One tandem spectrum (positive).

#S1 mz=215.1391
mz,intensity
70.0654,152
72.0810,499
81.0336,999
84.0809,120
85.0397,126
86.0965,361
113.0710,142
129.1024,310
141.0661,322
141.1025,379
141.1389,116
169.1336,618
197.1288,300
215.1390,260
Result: Likely formula C10H18N2O3 ([M+H]+, ion C10H19N2O3+). RT = 0.7 min.
Structure candidates for C10H18N2O3 [M+H]+, most likely first: 3-butan-2-yl-6-(1-hydroxyethyl)piperazine-2,5-dione, CCC(C)C1NC(=O)C(C(C)O)NC1=O (in silico) 7%; CC(C)CC1NC(C(C)C(=O)O)NC1=O 5%; CC(C)CC1NC(=O)C(C(C)O)NC1=O 5%; something else 83%

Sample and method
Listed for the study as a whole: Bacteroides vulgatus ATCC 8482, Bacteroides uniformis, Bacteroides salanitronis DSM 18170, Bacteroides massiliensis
Acquired on: Q Exactive
Preparation in this study: Bacterial cultures extracted from growth medium, analysed by untargeted LC-MS/MS on a Q Exactive.
Sample: strain: G000012845 | Parabacteroides distasonis CL03T12C09
Data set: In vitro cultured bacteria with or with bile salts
